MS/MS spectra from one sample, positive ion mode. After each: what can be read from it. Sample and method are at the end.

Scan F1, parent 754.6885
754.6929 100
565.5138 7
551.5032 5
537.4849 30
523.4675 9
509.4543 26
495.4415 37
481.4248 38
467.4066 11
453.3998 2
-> triacylglycerol; TG 43:0; C46H88O6; [M+NH4]+. Only the total of carbons and double bonds is known. Retention 593 s.
Peak assignments: m/z 481.4248 C30H57O4+; m/z 495.4415 C31H59O4+; m/z 509.4543 C32H61O4+; m/z 551.5032 C35H67O4+; m/z 754.6929 C46H92NO6+ precursor

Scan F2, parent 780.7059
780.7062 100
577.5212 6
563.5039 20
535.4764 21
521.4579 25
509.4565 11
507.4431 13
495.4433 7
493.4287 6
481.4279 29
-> Lipid: TG 45:1 (C48H90O6, [M+NH4]+). Sum composition; the individual chains are not resolved. Retention 593 s.
Peak assignments: m/z 481.4279 C30H57O4+; m/z 493.4287 C31H57O4+; m/z 495.4433 C31H59O4+; m/z 507.4431 C32H59O4+; m/z 509.4565 C32H61O4+; m/z 521.4579 C33H61O4+; m/z 535.4764 C34H63O4+; m/z 563.5039 C36H67O4+; m/z 577.5212 C37H69O4+; m/z 780.7062 C48H94NO6+ precursor

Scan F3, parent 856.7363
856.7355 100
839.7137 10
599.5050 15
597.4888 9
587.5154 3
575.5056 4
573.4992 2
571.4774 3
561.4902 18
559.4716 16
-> triacylglycerol; TG 51:5; C54H94O6; [M+NH4]+. Only the total of carbons and double bonds is known. Retention 594 s.
Peak assignments: m/z 559.4716 C36H63O4+; m/z 561.4902 C36H65O4+; m/z 575.5056 C37H67O4+; m/z 597.4888 C39H65O4+; m/z 599.5050 C39H67O4+; m/z 839.7137 C54H95O6+; m/z 856.7355 C54H98NO6+ precursor

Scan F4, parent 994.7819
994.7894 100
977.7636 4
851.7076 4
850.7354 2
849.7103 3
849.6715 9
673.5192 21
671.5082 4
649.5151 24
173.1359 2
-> [M+NH4]+ of TG 62:13, C65H100O6 (rule-based lipid annotation). Retention 595 s.
Peak assignments: m/z 671.5082 C45H67O4+; m/z 673.5192 C45H69O4+; m/z 849.7103 C59H93O3+; m/z 851.7076 C62H91O+; m/z 977.7636 C65H101O6+; m/z 994.7894 C65H104NO6+ precursor

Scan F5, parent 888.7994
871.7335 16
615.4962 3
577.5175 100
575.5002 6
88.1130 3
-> C56H106NO6+; most likely C56H102O6 as [M+NH4]+. No structure assigned. Estimated probability 0.91. Retention 597 s.
Peak assignments: m/z 577.5175 C37H69O4+

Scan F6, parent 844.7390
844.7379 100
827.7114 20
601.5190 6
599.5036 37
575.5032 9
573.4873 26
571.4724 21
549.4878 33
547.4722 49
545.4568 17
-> Level 3: TG 50:4 | C53H94O6 | [M+NH4]+. Sum composition; the individual chains are not resolved. Retention 598 s.
Peak assignments: m/z 545.4568 C35H61O4+; m/z 547.4722 C35H63O4+; m/z 549.4878 C35H65O4+; m/z 571.4724 C37H63O4+; m/z 573.4873 C37H65O4+; m/z 575.5032 C37H67O4+; m/z 599.5036 C39H67O4+; m/z 601.5190 C39H69O4+; m/z 827.7114 C53H95O6+; m/z 844.7379 C53H98NO6+ precursor

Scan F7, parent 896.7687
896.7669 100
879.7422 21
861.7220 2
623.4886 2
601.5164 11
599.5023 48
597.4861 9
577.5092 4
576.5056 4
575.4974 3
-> Lipid: TG 54:6 (C57H98O6, [M+NH4]+). Retention 599 s.
Peak assignments: m/z 597.4861 C39H65O4+; m/z 599.5023 C39H67O4+; m/z 601.5164 C39H69O4+; m/z 879.7422 C57H99O6+; m/z 896.7669 C57H102NO6+ precursor

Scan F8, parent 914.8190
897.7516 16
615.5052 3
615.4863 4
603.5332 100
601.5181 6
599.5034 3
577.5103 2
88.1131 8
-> C58H108NO6+; most likely C58H104O6 as [M+NH4]+. No structure assigned. Class: Glycerolipids. Estimated probability 0.99. Retention 599 s.
Peak assignments: m/z 601.5181 C39H69O4+; m/z 603.5332 C39H71O4+

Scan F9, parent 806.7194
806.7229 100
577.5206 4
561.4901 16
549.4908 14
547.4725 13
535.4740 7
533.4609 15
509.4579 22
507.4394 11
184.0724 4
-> Lipid: TG 47:2 (C50H92O6, [M+NH4]+). Retention 601 s.
Peak assignments: m/z 507.4394 C32H59O4+; m/z 509.4579 C32H61O4+; m/z 535.4740 C34H63O4+; m/z 547.4725 C35H63O4+; m/z 549.4908 C35H65O4+; m/z 561.4901 C36H65O4+; m/z 577.5206 C37H69O4+; m/z 806.7229 C50H96NO6+ precursor

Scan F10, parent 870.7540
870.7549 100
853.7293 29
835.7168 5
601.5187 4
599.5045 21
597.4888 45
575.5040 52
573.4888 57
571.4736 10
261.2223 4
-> Lipid: TG 52:5 (C55H96O6, [M+NH4]+). Retention 601 s.
Peak assignments: m/z 261.2223 C18H29O+; m/z 571.4736 C37H63O4+; m/z 573.4888 C37H65O4+; m/z 575.5040 C37H67O4+; m/z 597.4888 C39H65O4+; m/z 599.5045 C39H67O4+; m/z 601.5187 C39H69O4+; m/z 835.7168 C55H95O5+; m/z 853.7293 C55H97O6+; m/z 870.7549 C55H100NO6+ precursor

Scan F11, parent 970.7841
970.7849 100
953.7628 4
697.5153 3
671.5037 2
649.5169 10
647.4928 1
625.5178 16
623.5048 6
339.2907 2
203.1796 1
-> Level 3: TG 60:11 | C63H100O6 | [M+NH4]+. Retention 603 s.
Peak assignments: m/z 203.1796 C15H23+; m/z 339.2907 C21H39O3+; m/z 623.5048 C41H67O4+; m/z 625.5178 C41H69O4+; m/z 649.5169 C43H69O4+; m/z 671.5037 C45H67O4+; m/z 953.7628 C63H101O6+; m/z 970.7849 C63H104NO6+ precursor

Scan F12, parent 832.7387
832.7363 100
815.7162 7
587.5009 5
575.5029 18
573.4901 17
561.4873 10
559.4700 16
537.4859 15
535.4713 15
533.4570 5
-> Level 3: TG 49:3 | C52H94O6 | [M+NH4]+. Only the total of carbons and double bonds is known. Retention 604 s.
Peak assignments: m/z 533.4570 C34H61O4+; m/z 535.4713 C34H63O4+; m/z 537.4859 C34H65O4+; m/z 559.4700 C36H63O4+; m/z 561.4873 C36H65O4+; m/z 573.4901 C37H65O4+; m/z 575.5029 C37H67O4+; m/z 587.5009 C38H67O4+; m/z 815.7162 C52H95O6+; m/z 832.7363 C52H98NO6+ precursor

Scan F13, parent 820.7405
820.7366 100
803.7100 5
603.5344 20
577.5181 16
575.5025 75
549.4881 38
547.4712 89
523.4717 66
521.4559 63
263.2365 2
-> [M+NH4]+ of TG 48:2, C51H94O6 (rule-based lipid annotation). Retention 606 s.
Peak assignments: m/z 521.4559 C33H61O4+; m/z 523.4717 C33H63O4+; m/z 547.4712 C35H63O4+; m/z 549.4881 C35H65O4+; m/z 575.5025 C37H67O4+; m/z 577.5181 C37H69O4+; m/z 603.5344 C39H71O4+; m/z 803.7100 C51H95O6+; m/z 820.7366 C51H98NO6+ precursor

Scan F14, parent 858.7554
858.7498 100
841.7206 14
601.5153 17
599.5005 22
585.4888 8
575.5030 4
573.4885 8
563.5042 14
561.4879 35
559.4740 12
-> Precursor ion composition C54H100NO6+; no structure assigned. Retention 606 s.
Peak assignments: m/z 559.4740 C36H63O4+; m/z 561.4879 C36H65O4+; m/z 563.5042 C36H67O4+; m/z 573.4885 C37H65O4+; m/z 575.5030 C37H67O4+; m/z 585.4888 C38H65O4+; m/z 858.7498 C54H100NO6+ precursor

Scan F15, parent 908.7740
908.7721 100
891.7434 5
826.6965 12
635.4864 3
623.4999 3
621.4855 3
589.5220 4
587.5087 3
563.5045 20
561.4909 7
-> The ion is C58H102NO6+. Class: Glycerolipids. Estimated probability 0.98. Retention 607 s.
Peak assignments: m/z 561.4909 C36H65O4+; m/z 563.5045 C36H67O4+; m/z 587.5087 C41H65NO+•; m/z 589.5220 C38H69O4+; m/z 621.4855 C41H65O4+; m/z 826.6965 C52H92NO6+; m/z 891.7434 C58H99O6+; m/z 908.7721 C58H102NO6+ precursor

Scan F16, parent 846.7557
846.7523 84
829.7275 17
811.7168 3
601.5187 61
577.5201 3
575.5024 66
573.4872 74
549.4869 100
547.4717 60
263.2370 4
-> triacylglycerol; TG 50:3; C53H96O6; [M+NH4]+. Retention 609 s.
Peak assignments: m/z 263.2370 C18H31O+; m/z 547.4717 C35H63O4+; m/z 549.4869 C35H65O4+; m/z 573.4872 C37H65O4+; m/z 575.5024 C37H67O4+; m/z 601.5187 C39H69O4+; m/z 829.7275 C53H97O6+; m/z 846.7523 C53H100NO6+ precursor

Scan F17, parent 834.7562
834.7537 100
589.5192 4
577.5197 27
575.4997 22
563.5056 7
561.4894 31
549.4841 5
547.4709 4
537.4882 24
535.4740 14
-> triacylglycerol; TG 49:2; C52H96O6; [M+NH4]+. Retention 617 s.
Peak assignments: m/z 535.4740 C34H63O4+; m/z 537.4882 C34H65O4+; m/z 547.4709 C35H63O4+; m/z 561.4894 C36H65O4+; m/z 563.5056 C36H67O4+; m/z 577.5197 C37H69O4+; m/z 589.5192 C38H69O4+; m/z 834.7537 C52H100NO6+ precursor

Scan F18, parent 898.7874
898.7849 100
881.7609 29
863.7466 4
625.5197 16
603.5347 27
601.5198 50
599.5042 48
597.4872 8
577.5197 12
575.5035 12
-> [M+NH4]+ of TG 54:5, C57H100O6 (rule-based lipid annotation). Only the total of carbons and double bonds is known. Retention 617 s.
Peak assignments: m/z 575.5035 C37H67O4+; m/z 577.5197 C37H69O4+; m/z 597.4872 C39H65O4+; m/z 599.5042 C39H67O4+; m/z 601.5198 C39H69O4+; m/z 603.5347 C39H71O4+; m/z 625.5197 C41H69O4+; m/z 863.7466 C57H99O5+; m/z 881.7609 C57H101O6+; m/z 898.7849 C57H104NO6+ precursor

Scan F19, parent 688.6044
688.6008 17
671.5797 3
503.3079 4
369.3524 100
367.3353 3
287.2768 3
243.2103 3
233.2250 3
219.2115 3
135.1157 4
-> CE 20:5, C47H74O2, [M+NH4]+; cholesteryl ester by its class-specific fragments. Double-bond position and branching are not determined. Retention 619 s.
Peak assignments: m/z 369.3524 C27H45+; m/z 688.6008 C47H78NO2+ precursor

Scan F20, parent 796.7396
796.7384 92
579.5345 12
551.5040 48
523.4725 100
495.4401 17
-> [M+NH4]+ of TG 46:0, C49H94O6 (rule-based lipid annotation). Retention 619 s.
Peak assignments: m/z 495.4401 C31H59O4+; m/z 523.4725 C33H63O4+; m/z 551.5040 C35H67O4+; m/z 579.5345 C37H71O4+; m/z 796.7384 C49H98NO6+ precursor

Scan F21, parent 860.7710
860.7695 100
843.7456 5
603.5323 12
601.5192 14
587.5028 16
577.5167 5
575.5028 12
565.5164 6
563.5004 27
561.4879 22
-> triacylglycerol; TG 51:3; C54H98O6; [M+NH4]+. Retention 619 s.
Peak assignments: m/z 561.4879 C36H65O4+; m/z 575.5028 C37H67O4+; m/z 577.5167 C37H69O4+; m/z 587.5028 C38H67O4+; m/z 601.5192 C39H69O4+; m/z 603.5323 C39H71O4+; m/z 843.7456 C54H99O6+; m/z 860.7695 C54H102NO6+ precursor

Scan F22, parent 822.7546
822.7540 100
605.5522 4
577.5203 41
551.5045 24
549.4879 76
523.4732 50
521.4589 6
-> triacylglycerol; TG 48:1; C51H96O6; [M+NH4]+. Sum composition; the individual chains are not resolved. Retention 621 s.
Peak assignments: m/z 521.4589 C33H61O4+; m/z 523.4732 C33H63O4+; m/z 549.4879 C35H65O4+; m/z 551.5045 C35H67O4+; m/z 577.5203 C37H69O4+; m/z 605.5522 C39H73O4+; m/z 822.7540 C51H100NO6+ precursor

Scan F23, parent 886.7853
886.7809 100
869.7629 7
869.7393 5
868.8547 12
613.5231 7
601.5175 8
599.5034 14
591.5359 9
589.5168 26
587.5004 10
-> Lipid: TG 53:4 (C56H100O6, [M+NH4]+). Sum composition; the individual chains are not resolved. Retention 622 s.
Peak assignments: m/z 589.5168 C38H69O4+; m/z 591.5359 C38H71O4+; m/z 599.5034 C39H67O4+; m/z 601.5175 C39H69O4+; m/z 613.5231 C40H69O4+; m/z 869.7629 C56H101O6+; m/z 886.7809 C56H104NO6+ precursor

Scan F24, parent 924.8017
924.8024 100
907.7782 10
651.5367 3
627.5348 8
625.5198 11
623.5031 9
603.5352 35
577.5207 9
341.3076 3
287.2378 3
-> Level 3: TG 56:6 | C59H102O6 | [M+NH4]+. Retention 624 s.
Peak assignments: m/z 287.2378 C20H31O+; m/z 341.3076 C21H41O3+; m/z 577.5207 C37H69O4+; m/z 603.5352 C39H71O4+; m/z 623.5031 C41H67O4+; m/z 625.5198 C41H69O4+; m/z 627.5348 C41H71O4+; m/z 651.5367 C43H71O4+; m/z 907.7782 C59H103O6+; m/z 924.8024 C59H106NO6+ precursor

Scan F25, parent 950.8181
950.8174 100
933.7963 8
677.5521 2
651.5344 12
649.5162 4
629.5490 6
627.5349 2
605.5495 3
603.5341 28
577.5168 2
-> Level 3: TG 58:7 | C61H104O6 | [M+NH4]+. Sum composition; the individual chains are not resolved. Retention 627 s.
Peak assignments: m/z 577.5168 C37H69O4+; m/z 603.5341 C39H71O4+; m/z 605.5495 C39H73O4+; m/z 627.5349 C41H71O4+; m/z 629.5490 C41H73O4+; m/z 649.5162 C43H69O4+; m/z 651.5344 C43H71O4+; m/z 677.5521 C45H73O4+; m/z 933.7963 C61H105O6+; m/z 950.8174 C61H108NO6+ precursor

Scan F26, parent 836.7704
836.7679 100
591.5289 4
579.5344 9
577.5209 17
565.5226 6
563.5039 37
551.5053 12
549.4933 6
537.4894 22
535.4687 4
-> Lipid: TG 49:1 (C52H98O6, [M+NH4]+). Sum composition; the individual chains are not resolved. Retention 629 s.
Peak assignments: m/z 537.4894 C34H65O4+; m/z 551.5053 C35H67O4+; m/z 563.5039 C36H67O4+; m/z 565.5226 C36H69O4+; m/z 577.5209 C37H69O4+; m/z 579.5344 C37H71O4+; m/z 836.7679 C52H102NO6+ precursor

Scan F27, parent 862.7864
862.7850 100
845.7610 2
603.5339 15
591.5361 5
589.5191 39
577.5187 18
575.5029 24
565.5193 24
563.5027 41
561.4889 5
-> triacylglycerol; TG 51:2; C54H100O6; [M+NH4]+. Retention 630 s.
Peak assignments: m/z 561.4889 C36H65O4+; m/z 563.5027 C36H67O4+; m/z 565.5193 C36H69O4+; m/z 575.5029 C37H67O4+; m/z 577.5187 C37H69O4+; m/z 589.5191 C38H69O4+; m/z 591.5361 C38H71O4+; m/z 603.5339 C39H71O4+; m/z 845.7610 C54H101O6+; m/z 862.7850 C54H104NO6+ precursor

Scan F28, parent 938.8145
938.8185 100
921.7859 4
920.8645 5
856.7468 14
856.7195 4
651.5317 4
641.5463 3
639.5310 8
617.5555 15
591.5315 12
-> Precursor ion composition C60H108NO6+; no structure assigned. Retention 631 s.
Peak assignments: m/z 617.5555 C43H71NO+•; m/z 938.8185 C60H108NO6+ precursor

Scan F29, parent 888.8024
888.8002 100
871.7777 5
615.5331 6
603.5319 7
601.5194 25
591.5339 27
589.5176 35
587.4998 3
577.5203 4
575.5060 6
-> Lipid: TG 53:3 (C56H102O6, [M+NH4]+). Only the total of carbons and double bonds is known. Retention 632 s.
Peak assignments: m/z 575.5060 C37H67O4+; m/z 577.5203 C37H69O4+; m/z 589.5176 C38H69O4+; m/z 591.5339 C38H71O4+; m/z 601.5194 C39H69O4+; m/z 615.5331 C40H71O4+; m/z 871.7777 C56H103O6+; m/z 888.8002 C56H106NO6+ precursor

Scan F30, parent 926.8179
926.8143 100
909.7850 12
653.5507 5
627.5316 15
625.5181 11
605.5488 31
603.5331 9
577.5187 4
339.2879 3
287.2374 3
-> The ion is C59H108NO6+. Class: Glycerolipids. Estimated probability 0.99. Retention 633 s.
Peak assignments: m/z 287.2374 C20H31O+; m/z 339.2879 C21H39O3+; m/z 577.5187 C37H69O4+; m/z 603.5331 C39H71O4+; m/z 605.5488 C39H73O4+; m/z 625.5181 C41H69O4+; m/z 653.5507 C43H73O4+; m/z 926.8143 C59H108NO6+ precursor

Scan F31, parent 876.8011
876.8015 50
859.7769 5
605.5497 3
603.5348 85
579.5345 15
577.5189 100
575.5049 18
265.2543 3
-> Lipid: TG 52:2 (C55H102O6, [M+NH4]+). Retention 635 s.
Peak assignments: m/z 575.5049 C37H67O4+; m/z 577.5189 C37H69O4+; m/z 579.5345 C37H71O4+; m/z 603.5348 C39H71O4+; m/z 859.7769 C55H103O6+; m/z 876.8015 C55H106NO6+ precursor

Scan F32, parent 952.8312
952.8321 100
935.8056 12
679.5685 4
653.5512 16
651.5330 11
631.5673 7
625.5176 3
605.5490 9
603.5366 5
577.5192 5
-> triacylglycerol; TG 58:6; C61H106O6; [M+NH4]+. Retention 635 s.
Peak assignments: m/z 577.5192 C37H69O4+; m/z 603.5366 C39H71O4+; m/z 605.5490 C39H73O4+; m/z 625.5176 C41H69O4+; m/z 631.5673 C41H75O4+; m/z 651.5330 C43H71O4+; m/z 653.5512 C43H73O4+; m/z 679.5685 C45H75O4+; m/z 935.8056 C61H107O6+; m/z 952.8321 C61H110NO6+ precursor

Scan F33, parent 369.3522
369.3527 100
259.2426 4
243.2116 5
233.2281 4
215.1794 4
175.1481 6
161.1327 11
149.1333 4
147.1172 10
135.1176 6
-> The ion is C27H45+. Class: Steroids and steroid derivatives. Estimated probability 1.00. Retention 639 s.
Peak assignments: m/z 135.1176 C10H15+; m/z 147.1172 C11H15+; m/z 149.1333 C11H17+; m/z 161.1327 C12H17+; m/z 175.1481 C13H19+; m/z 215.1794 C16H23+; m/z 233.2281 C17H29+; m/z 243.2116 C18H27+; m/z 259.2426 C19H31+; m/z 369.3527 C27H45+ precursor

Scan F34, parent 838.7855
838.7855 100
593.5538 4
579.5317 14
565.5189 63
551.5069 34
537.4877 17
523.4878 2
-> Level 3: TG 49:0 | C52H100O6 | [M+NH4]+. Retention 640 s.
Peak assignments: m/z 537.4877 C34H65O4+; m/z 551.5069 C35H67O4+; m/z 565.5189 C36H69O4+; m/z 593.5538 C38H73O4+; m/z 838.7855 C52H104NO6+ precursor

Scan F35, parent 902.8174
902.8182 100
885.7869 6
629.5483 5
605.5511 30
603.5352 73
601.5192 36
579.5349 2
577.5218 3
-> [M+NH4]+ of TG 54:3, C57H104O6 (rule-based lipid annotation). Only the total of carbons and double bonds is known. Retention 640 s.
Peak assignments: m/z 601.5192 C39H69O4+; m/z 603.5352 C39H71O4+; m/z 605.5511 C39H73O4+; m/z 629.5483 C41H73O4+; m/z 885.7869 C57H105O6+; m/z 902.8182 C57H108NO6+ precursor

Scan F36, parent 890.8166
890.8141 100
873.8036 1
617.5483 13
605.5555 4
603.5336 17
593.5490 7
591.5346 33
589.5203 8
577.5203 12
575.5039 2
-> Lipid: TG 53:2 (C56H104O6, [M+NH4]+). Retention 645 s.
Peak assignments: m/z 575.5039 C37H67O4+; m/z 577.5203 C37H69O4+; m/z 589.5203 C38H69O4+; m/z 591.5346 C38H71O4+; m/z 593.5490 C38H73O4+; m/z 603.5336 C39H71O4+; m/z 617.5483 C40H73O4+; m/z 890.8141 C56H108NO6+ precursor

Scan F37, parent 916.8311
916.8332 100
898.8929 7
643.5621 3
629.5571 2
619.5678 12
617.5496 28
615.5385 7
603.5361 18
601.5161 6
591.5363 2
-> [M+NH4]+ of TG 55:3, C58H106O6 (rule-based lipid annotation). Retention 646 s.
Peak assignments: m/z 591.5363 C38H71O4+; m/z 603.5361 C39H71O4+; m/z 615.5385 C40H71O4+; m/z 617.5496 C40H73O4+; m/z 619.5678 C40H75O4+; m/z 916.8332 C58H110NO6+ precursor

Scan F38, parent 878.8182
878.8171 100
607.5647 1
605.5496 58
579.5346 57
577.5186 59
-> [M+NH4]+ of TG 52:1, C55H104O6 (rule-based lipid annotation). Sum composition; the individual chains are not resolved. Retention 649 s.
Peak assignments: m/z 577.5186 C37H69O4+; m/z 579.5346 C37H71O4+; m/z 605.5496 C39H73O4+; m/z 878.8171 C55H108NO6+ precursor

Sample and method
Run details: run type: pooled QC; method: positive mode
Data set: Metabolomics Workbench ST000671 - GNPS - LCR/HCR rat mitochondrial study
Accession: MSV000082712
